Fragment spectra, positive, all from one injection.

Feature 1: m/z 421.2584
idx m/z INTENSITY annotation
1 67.0551 765 C5H7+
2 79.0549 445 C6H7+
3 81.0706 544 C6H9+
4 91.0548 571 C7H7+
5 93.0704 514 C7H9+
6 95.0497 540 C6H7O+
7 109.1016 480 C8H13+
8 329.2110 742 C21H29O3+ (C3H8O3 lost)
9 403.2469 600
10 421.2572 999 precursor
-> Ion formula C24H37O6+; adduct and structure open. Energy setting: 27.5.

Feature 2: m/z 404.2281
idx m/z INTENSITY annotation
1 85.0291 239 C4H5O2+
2 109.0654 224 C7H9O+
3 123.0443 193 C7H7O2+
4 123.0809 193 C8H11O+
5 123.1171 194 C9H15+
6 137.0963 999 C9H13O+
7 139.0388 359 C7H7O3+
8 165.1275 831 C11H17O+
9 207.1383 585 C13H19O2+
10 225.1484 231 C13H21O3+
-> Likely formula C19H30O8 ([M+NH4]+, ion C19H34NO8+). Energy setting: 27.5.
Possible structures for C19H30O8 [M+NH4]+ (probability): CC(=O)CCC1=C(C)C(=O)C(OC2OC(CO)C(O)C(O)C2O)CC1(C)C 0.07; CC(=O)C=CC12OC1(C)CC(OC1OC(CO)C(O)C(O)C1O)CC2(C)C 0.03; none of these 0.90

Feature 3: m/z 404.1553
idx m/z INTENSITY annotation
1 69.0343 87 C4H5O+
2 78.0345 119 C5H4N+
3 81.0342 158 C5H5O+
4 85.0291 67 C4H5O2+
5 106.0291 482 C6H4NO+
6 109.0288 90 C6H5O2+
7 124.0395 999 C6H6NO2+
8 250.0712 173
9 268.0816 650 C12H14NO6+
10 404.1549 107 precursor
-> Ion formula C17H26NO10+; adduct and structure open. Energy setting: 27.5.

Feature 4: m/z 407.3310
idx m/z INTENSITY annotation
1 81.0706 362 C6H9+
2 95.0861 460 C7H11+
3 107.0860 313 C8H11+
4 131.0856 323 C10H11+
5 145.1013 330 C11H13+
6 173.1326 371 C13H17+
7 187.1482 461 C14H19+
8 213.1637 390 C16H21+
9 237.1638 405 C18H21+
10 407.3301 999 precursor
-> Ion formula C29H43O+; adduct and structure open. Energy setting: 27.5.

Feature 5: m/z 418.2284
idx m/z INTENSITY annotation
1 85.0292 65 C4H5O2+
2 89.0603 630 C4H9O2+
3 97.0289 29
4 106.0657 44
5 133.0861 332 C6H13O3+
6 151.0964 29
7 163.0393 60 C9H7O3+
8 177.1125 53 C8H17O4+
9 239.1490 999 C10H23O6+
10 303.0866 36
-> Likely formula C16H32O11 ([M+NH4]+, ion C16H36NO11+). Likely class: Organooxygen compounds. Energy setting: 27.5.
Possible structures for C16H32O11 [M+NH4]+ (probability): OCCOCCOCCOCCOCCOC1OC(CO)C(O)C(O)C1O (in silico) 0.20; none of these 0.80

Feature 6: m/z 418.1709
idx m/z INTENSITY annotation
1 72.0815 53
2 85.0291 92 C4H5O2+
3 91.0548 999 C7H7+
4 97.0290 66 C5H5O2+
5 121.0287 246 C7H5O2+
6 127.0390 50 C6H7O3+
7 137.0597 71 C8H9O2+
8 153.0548 288 C8H9O3+
9 193.0862 541 C11H13O3+
10 211.0965 194 C11H15O4+
-> Ion formula C18H28NO10+; adduct and structure open. Energy setting: 27.5.

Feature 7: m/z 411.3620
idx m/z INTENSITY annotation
1 81.0705 447 C6H9+
2 93.0705 371 C7H9+
3 95.0861 999 C7H11+
4 107.0859 539 C8H11+
5 109.1016 516 C8H13+
6 119.0858 546 C9H11+
7 121.1014 434 C9H13+
8 135.1169 439 C10H15+
9 175.1483 524 C13H19+
10 411.3625 517 precursor
-> Ion formula C29H47O+; adduct and structure open. Likely class: Prenol lipids. Energy setting: 27.5.

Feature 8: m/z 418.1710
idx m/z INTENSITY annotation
1 69.0344 20
2 106.0656 999 C7H8N+
3 118.0655 28
4 238.1077 36
-> Ion formula C18H28NO10+; adduct and structure open. Energy setting: 27.5.

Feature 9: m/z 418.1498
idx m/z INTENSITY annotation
1 70.0659 160 C4H8N+
2 116.0710 306 C5H10NO2+
3 123.0443 305 C7H7O2+
4 139.0391 133 C7H7O3+
5 147.0443 143 C9H7O2+
6 151.0391 790 C8H7O3+
7 163.0392 61 C9H7O3+
8 165.0547 81 C9H9O3+
9 203.0340 74 C11H7O4+
10 303.0864 999 C16H15O6+
-> Likely formula C21H23NO8 ([M+H]+, ion C21H24NO8+). Likely class: Flavonoids. Energy setting: 27.5.
Possible structures for C21H23NO8 [M+H]+ (probability): O=C(O)C1CCCN1Cc1c(O)cc(O)c2c1OC(c1ccc(O)c(O)c1)C(O)C2 (in silico) 0.17; none of these 0.83

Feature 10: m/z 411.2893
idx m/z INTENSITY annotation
1 81.0706 191 C6H9+
2 105.0703 387 C8H9+
3 107.0860 171 C8H11+
4 119.0858 261 C9H11+
5 133.1014 219 C10H13+
6 159.1171 177 C12H15+
7 161.1326 999 C12H17+
8 201.1639 393 C15H21+
9 393.2783 167 C27H37O2+ (H2O lost)
10 411.2894 480 precursor
-> Level 3: related to the [M+H-H2O]+ ion of enoxolone, CC1(C(=O)O)CCC2(C)CCC3(C)C(=CC(=O)C4C5(C)CCC(O)C(C)(C)C5CCC43C)C2C1, with -C3H6 (-42.0470 Da). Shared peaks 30, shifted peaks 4. Ion formula C27H39O3+. Treat the relationship as a lead only. Energy setting: 27.5.

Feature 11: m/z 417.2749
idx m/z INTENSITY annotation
1 70.0659 9
2 72.0816 250 C4H10N+
3 85.0291 6
4 86.0970 5
5 165.1022 9
6 358.2011 16 C21H28NO4+ (C3H9N lost)
7 400.2483 49 C24H34NO4+ (NH3 lost)
8 417.2746 999 precursor
-> Ion formula C24H37N2O4+; adduct and structure open. Energy setting: 27.5.
Possible structures for C24H33NO4 [M+NH4]+ (probability): CC(C)c1cc(-c2ccc(OCC(=O)O)c(C(C)C)c2)ccc1OCCN(C)C 0.20; Cc1cc(OCC(=O)OCCN(C)C)cc(C)c1Cc1ccc(O)c(C(C)C)c1 0.05; none of these 0.75

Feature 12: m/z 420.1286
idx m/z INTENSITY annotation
1 78.0346 112 C5H4N+
2 81.0342 92 C5H5O+
3 106.0292 438 C6H4NO+
4 107.0496 248 C7H7O+
5 123.0807 384 C8H11O+
6 124.0396 999 C6H6NO2+
7 179.1068 170 C11H15O2+
8 250.0713 148 C12H12NO5+
9 268.0816 332 C12H14NO6+
10 420.1290 637 precursor
-> Likely formula C20H21NO9 ([M+H]+, ion C20H22NO9+). Likely class: Organooxygen compounds. Energy setting: 27.5.
Possible structures for C20H21NO9 [M+H]+ (probability): O=C(O)Cc1ccc(OC2OC(COC(=O)c3cccnc3)C(O)C(O)C2O)cc1 (in silico) 0.09; O=C(OCC1OC(OC(C(=O)O)c2ccccc2)C(O)C(O)C1O)c1cccnc1 (in silico) 0.04; none of these 0.87

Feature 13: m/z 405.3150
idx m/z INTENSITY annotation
1 81.0706 126 C6H9+
2 95.0861 287 C7H11+
3 105.0704 133 C8H9+
4 107.0860 135 C8H11+
5 109.1016 112 C8H13+
6 119.0859 185 C9H11+
7 145.1012 155 C11H13+
8 159.1170 120 C12H15+
9 251.1796 137 C19H23+
10 405.3155 999 precursor
-> Ion formula C29H41O+; adduct and structure open. Energy setting: 27.5.

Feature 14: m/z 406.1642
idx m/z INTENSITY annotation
1 76.0223 162 C2H6NS+
2 81.0706 159 C6H9+
3 84.0451 257 C4H6NO+
4 98.0971 111 C6H12N+
5 116.0168 201 C4H6NOS+
6 156.0843 167 C8H14NS+
7 156.1019 94 C8H14NO2+
8 162.0221 191 C5H8NO3S+
9 174.0949 114 C8H16NOS+
10 259.1112 999 C11H19N2O3S+
-> Likely formula C16H27N3O7S ([M+H]+, ion C16H28N3O7S+). Energy setting: 27.5.
Possible structures for C16H27N3O7S [M+H]+ (probability): CCCC(CC=O)SCC(NC(=O)CCC(N)C(=O)O)C(=O)NCC(=O)O 0.30; none of these 0.70

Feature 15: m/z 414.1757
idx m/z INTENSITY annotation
1 69.0343 56 C4H5O+
2 85.0290 107 C4H5O2+
3 124.0760 71 C7H10NO+
4 137.0597 247 C8H9O2+
5 163.0389 49 C9H7O3+
6 163.0754 139 C10H11O2+
7 173.0962 78 C12H13O+
8 206.1177 255 C12H16NO2+
9 252.1232 999 C13H18NO4+
10 414.1761 261 precursor
-> Likely formula C19H27NO9 ([M+H]+, ion C19H28NO9+). Energy setting: 27.5.

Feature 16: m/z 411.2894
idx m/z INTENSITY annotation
1 81.0706 502 C6H9+
2 105.0703 549 C8H9+
3 107.0860 685 C8H11+
4 119.0859 645 C9H11+
5 131.0858 508 C10H11+
6 133.1014 486 C10H13+
7 159.1171 885 C12H15+
8 161.1327 999 C12H17+
9 365.2842 773 C26H37O+ (CH2O2 lost)
10 411.2895 977 precursor
-> Ion formula C27H39O3+; adduct and structure open. Energy setting: 27.5.

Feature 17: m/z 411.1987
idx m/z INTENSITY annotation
1 69.0344 6 C4H5O+
2 91.0548 10 C7H7+
3 98.9759 7
4 163.0389 14 C9H7O3+
5 203.0525 38 C6H12NaO6+
6 231.1363 14 C13H20NaO2+
7 233.1020 7 C10H17O6+
8 259.0600 10
9 353.1572 91 C16H26NaO7+ (C3H6O lost)
10 411.1991 999 precursor
-> Likely formula C19H32O8 ([M+Na]+, ion C19H32NaO8+). Energy setting: 27.5.
Possible structures for C19H32O8 [M+Na]+ (probability): CC(=O)CC(O)C1=C(C)CC(OC2OC(CO)C(O)C(O)C2O)CC1(C)C (in silico) 0.06; CC(=O)CCC1=C(C)C(OC2OC(CO)C(O)C(O)C2O)C(O)CC1(C)C 0.03; Rehmaionoside C, CC(=O)C=CC1(O)C(C)(C)CCCC1(C)OC1OC(CO)C(O)C(O)C1O 0.03; none of these 0.88

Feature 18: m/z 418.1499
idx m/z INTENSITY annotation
1 112.0398 90 C5H6NO2+
2 123.0444 299 C7H7O2+
3 139.0391 120 C7H7O3+
4 147.0441 180 C9H7O2+
5 151.0391 565 C8H7O3+
6 163.0391 81 C9H7O3+
7 165.0548 73 C9H9O3+
8 175.0755 116 C11H11O2+
9 176.0789 131
10 303.0864 999 C16H15O6+
-> Ion formula C21H24NO8+; adduct and structure open. Energy setting: 27.5.

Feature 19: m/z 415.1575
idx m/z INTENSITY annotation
1 79.0551 33 C6H7+
2 81.0706 34 C6H9+
3 139.0393 41 C7H7O3+
4 167.0322 39 C6H8NaO4+
5 167.0706 44 C9H11O3+
6 195.0650 43 C10H11O4+
7 227.0525 86 C8H12NaO6+
8 271.0428 299 C9H12NaO8+
9 371.1679 115 C16H28NaO8+ (CO2 lost)
10 415.1577 999 precursor
-> Likely formula C17H28O10 ([M+Na]+, ion C17H28NaO10+). Energy setting: 27.5.
Possible structures for C17H28O10 [M+Na]+ (probability): CCCCCCCC(=O)OC1OC(COC(=O)CC(=O)O)C(O)C(O)C1O (in silico) 0.12; none of these 0.88

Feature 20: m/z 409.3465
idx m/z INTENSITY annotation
1 81.0706 501 C6H9+
2 93.0705 410 C7H9+
3 95.0861 999 C7H11+
4 105.0703 559 C8H9+
5 107.0860 645 C8H11+
6 109.1016 403 C8H13+
7 119.0859 464 C9H11+
8 147.1169 395 C11H15+
9 187.1483 384 C14H19+
10 409.3466 721 precursor
-> Ion formula C29H45O+; adduct and structure open. Energy setting: 27.5.

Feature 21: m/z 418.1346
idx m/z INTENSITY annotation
1 72.0817 70
2 85.0291 92 C4H5O2+
3 91.0549 999 C7H7+
4 97.0291 76 C5H5O2+
5 121.0288 382 C7H5O2+
6 127.0391 47 C6H7O3+
7 137.0597 67 C8H9O2+
8 153.0548 386 C8H9O3+
9 193.0863 528 C11H13O3+
10 211.0969 171 C11H15O4+
-> The ion is best explained as C17H24NO11+. Energy setting: 27.5.

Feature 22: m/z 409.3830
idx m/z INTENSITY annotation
1 81.0706 786 C6H9+
2 93.0705 395 C7H9+
3 95.0861 999 C7H11+
4 107.0859 471 C8H11+
5 109.1016 754 C8H13+
6 121.1013 420 C9H13+
7 123.1171 406 C9H15+
8 149.1326 485 C11H17+
9 191.1798 404 C14H23+
10 409.3833 857 precursor
-> Ion formula C30H49+; adduct and structure open. Energy setting: 27.5.

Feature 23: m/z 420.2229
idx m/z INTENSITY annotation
1 67.0551 32
2 79.0549 66 C6H7+
3 81.0706 999 C6H9+
4 85.0291 64 C4H5O2+
5 95.0861 164 C7H11+
6 97.0290 53 C5H5O2+
7 105.0186 66 C3H5O4+
8 127.0392 70 C6H7O3+
9 137.1326 246 C10H17+
10 145.0496 52 C6H9O4+
-> Likely formula C19H30O9 ([M+NH4]+, ion C19H34NO9+). Energy setting: 27.5.
Possible structures for C19H30O9 [M+NH4]+ (probability): C=CC(C)(CCC=C(C)C)OC1OC(COC(=O)CC(=O)O)C(O)C(O)C1O 0.44; CC(C)=CCCC(C)=CCOC1OC(COC(=O)CC(=O)O)C(O)C(O)C1O 0.33; none of these 0.23

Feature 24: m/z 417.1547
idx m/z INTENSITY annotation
1 107.0496 77 C7H7O+
2 123.0444 87 C7H7O2+
3 145.0650 84 C10H9O+
4 167.0705 999 C9H11O3+
5 173.0601 176 C11H9O2+
6 181.0497 605 C9H9O4+
7 191.0704 174 C11H11O3+
8 233.0811 68 C13H13O4+
9 387.1437 142 C21H23O7+ (CH2O lost)
10 417.1552 407 precursor
-> Ion formula C22H25O8+; adduct and structure open. Likely class: Furanoid lignans. Energy setting: 27.5.

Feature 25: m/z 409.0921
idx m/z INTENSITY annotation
1 119.0495 21
2 123.0443 35
3 147.0442 43 C9H7O2+
4 203.0342 54 C11H7O4+
5 229.0498 107 C13H9O4+
6 245.0447 105 C13H9O5+
7 257.0446 999 C14H9O5+
8 258.0514 32
9 287.0552 52 C15H11O6+
10 409.0917 406 precursor
-> Likely formula C22H16O8 ([M+H]+, ion C22H17O8+). Likely class: Flavonoids. Energy setting: 27.5.
Possible structures for C22H17O8 [M]+ (probability): Oc1cc(O)c2cc3c4c(c(O)cc3[o+]c2c1)CC(O)C(c1ccc(O)c(O)c1)O4 0.14; none of these 0.86

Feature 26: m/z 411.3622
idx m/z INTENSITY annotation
1 81.0706 490 C6H9+
2 93.0705 450 C7H9+
3 95.0861 999 C7H11+
4 107.0860 717 C8H11+
5 109.1016 428 C8H13+
6 119.0859 363 C9H11+
7 121.1015 519 C9H13+
8 163.1483 605 C12H19+
9 203.1796 339 C15H23+
10 411.3624 732 precursor
-> Level 3: related to the [M+H-H2O]+ ion of Katonic acid methyl ester, COC(=O)C1(C)CCC2(C)CCC3(C)C(=CCC4C5(C)CCC(O)C(C)(C)C5CCC43C)C2C1, with -C2H2O (-42.0106 Da). 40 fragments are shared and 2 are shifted. Ion formula C29H47O+. Energy setting: 27.5.

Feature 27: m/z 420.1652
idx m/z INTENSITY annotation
1 123.0443 999 C7H7O2+
2 147.0441 48 C9H7O2+
3 176.0469 233 C10H8O3+•
4 205.0859 40 C12H13O3+
5 233.0810 426 C13H13O4+
6 243.0660 55 C14H11O4+
7 245.0812 122 C14H13O4+
8 367.1177 147 C21H19O6+ (2 H2O + NH3 lost)
9 385.1284 143 C21H21O7+ (H2O + NH3 lost)
10 403.1404 51 C21H23O8+ (NH3 lost)
-> Likely formula C21H22O8 ([M+NH4]+, ion C21H26NO8+). Energy setting: 27.5.

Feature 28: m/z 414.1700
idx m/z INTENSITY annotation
1 96.0449 999 C5H6NO+
2 128.0623 24
3 129.0702 57 C10H9+
4 141.0697 27
5 185.0596 86 C12H9O2+
6 277.0857 49 C18H13O3+
7 319.1329 76 C21H19O3+ (C5H5NO lost)
8 414.1691 33 precursor
-> Level 4: C26H24NO4+. Energy setting: 27.5.

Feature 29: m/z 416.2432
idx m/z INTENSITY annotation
1 86.0607 73 C4H8NO+
2 145.1012 57 C11H13+
3 162.0915 111 C10H12NO+
4 176.1070 48 C11H14NO+
5 330.2060 94 C20H28NO3+ (C4H6O2 lost)
6 342.2063 121 C21H28NO3+ (C3H6O2 lost)
7 352.2267 49 C23H30NO2+ (CH2O2 + H2O lost)
8 370.2376 500 C23H32NO3+ (CH2O2 lost)
9 398.2325 999 C24H32NO4+ (H2O lost)
10 416.2430 930 precursor
-> Likely formula C24H33NO5 ([M+H]+, ion C24H34NO5+). Energy setting: 27.5.

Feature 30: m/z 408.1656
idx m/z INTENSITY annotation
1 81.0343 23
2 85.0291 37
3 96.0449 999
4 109.0288 160 C6H5O2+
5 123.0443 55 C7H7O2+
6 151.0754 154 C9H11O2+
7 246.1125 28
8 257.0444 21
9 408.1652 113 precursor
-> The ion is best explained as C20H26NO8+. Energy setting: 27.5.

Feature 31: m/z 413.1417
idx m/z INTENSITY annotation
1 89.0395 31
2 98.9759 39
3 120.0657 89 C4H10NO3+
4 135.0441 50
5 136.0619 999 C5H6N5+
6 145.0288 29
7 162.0412 631 C6H4N5O+
8 163.0390 225 C9H7O3+
9 164.0426 32
10 281.0993 628 C10H13N6O4+
-> [M+H]+ of C15H20N6O8. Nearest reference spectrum N6-Threonylcarbamoyladenosine, CC(O)C(NC(=O)Nc1ncnc2c1ncn2C1OC(CO)C(O)C1O)C(=O)O; the fit is partial, so an isomer is as likely. Energy setting: 27.5.

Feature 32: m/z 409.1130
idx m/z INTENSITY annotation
1 121.0287 719 C7H5O2+ (piece *C(=O)c1ccc(O)cc1)
2 165.0183 413 C8H5O4+
3 177.0185 364 C9H5O4+
4 191.0341 286 C10H7O4+
5 195.0290 999 C9H7O5+
6 219.0290 379 C11H7O5+
7 231.0289 520 C12H7O5+
8 271.0600 352 C15H11O5+
9 313.0706 517 C17H13O6+ (C2H8O4 lost)
10 325.0703 429 C18H13O6+ (CH8O4 lost)
-> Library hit: 1,5-anhydro-1-[2,4,6-trihydroxy-3-(4-hydroxybenzoyl)phenyl]-d-glucitol; C19H20O10; [M+H]+; O=C(c1ccc(O)cc1)c1c(O)cc(O)c(C2OC(CO)C(O)C(O)C2O)c1O. Belongs to Organic oxygen compounds / Organooxygen compounds. Energy setting: 27.5.

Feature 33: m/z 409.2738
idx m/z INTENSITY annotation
1 81.0706 384 C6H9+
2 91.0548 359 C7H7+
3 93.0705 454 C7H9+
4 95.0497 480 C6H7O+
5 105.0704 999 C8H9+
6 119.0859 684 C9H11+
7 145.1013 381 C11H13+
8 147.1169 479 C11H15+
9 221.1538 679 C14H21O2+
10 409.2726 565 precursor
-> Ion formula C27H37O3+; adduct and structure open. Energy setting: 27.5.

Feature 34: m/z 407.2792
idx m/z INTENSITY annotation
1 55.0551 30
2 57.0708 88 C4H9+
3 69.0707 195 C5H9+
4 71.0863 114 C5H11+
5 111.1172 81 C8H15+
6 121.0286 39
7 129.1275 56 C8H17O+
8 149.0235 999 C8H5O3+
9 167.0343 86 C8H7O4+
-> Likely formula C24H38O5 ([M+H]+, ion C24H39O5+). Likely class: Benzene and substituted derivatives. Energy setting: 27.5.

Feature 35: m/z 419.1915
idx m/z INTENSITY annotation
1 69.0343 391 C4H5O+
2 81.0342 450 C5H5O+
3 85.0291 756 C4H5O2+
4 87.0084 291 C3H3O3+
5 95.0861 663 C7H11+
6 109.0288 500 C6H5O2+
7 113.0964 766 C7H13O+
8 127.0393 665 C6H7O3+
9 153.1275 999 C10H17O+
10 155.1431 355 C10H19O+
-> Ion formula C19H31O10+; adduct and structure open. Energy setting: 27.5.

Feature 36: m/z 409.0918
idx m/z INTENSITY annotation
1 119.0496 22
2 123.0444 47 C7H7O2+
3 147.0441 57 C9H7O2+
4 203.0340 54 C11H7O4+
5 229.0497 117 C13H9O4+
6 245.0447 151 C13H9O5+
7 257.0445 999 C14H9O5+
8 258.0515 45
9 287.0551 72 C15H11O6+
10 409.0920 456 precursor
-> Ion formula C22H17O8+; adduct and structure open. Likely class: Flavonoids. Energy setting: 27.5.

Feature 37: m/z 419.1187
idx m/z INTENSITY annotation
1 81.0342 366 C5H5O+
2 85.0291 999 C4H5O2+
3 87.0083 417 C3H3O3+
4 97.0289 403 C5H5O2+
5 109.0288 369 C6H5O2+
6 127.0393 535 C6H7O3+
7 139.0392 437 C7H7O3+
8 163.0392 525 C9H7O3+
9 171.0654 586 C8H11O4+
10 195.0654 423 C10H11O4+
-> Ion formula C17H23O12+; adduct and structure open. Likely class: Organooxygen compounds. Energy setting: 27.5.

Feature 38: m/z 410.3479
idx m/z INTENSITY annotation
1 57.0708 854 C4H9+
2 59.0500 170 C3H7O+
3 71.0864 999 C5H11+
4 85.1019 927 C6H13+
5 89.0604 464
6 133.0859 187
7 177.1123 289
8 195.1230 268 C8H19O5+
9 199.2057 162 C13H27O+
10 393.3206 190 C21H45O6+ (NH3 lost)
-> Likely formula C21H44O6 ([M+NH4]+, ion C21H48NO6+). Likely class: Organooxygen compounds. Energy setting: 27.5.

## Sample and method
Source given for the study: Coffea arabica
Instrument: Q Exactive
Study: Reference metabolome of Coffea arabica, several tissues, redundant spectra removed
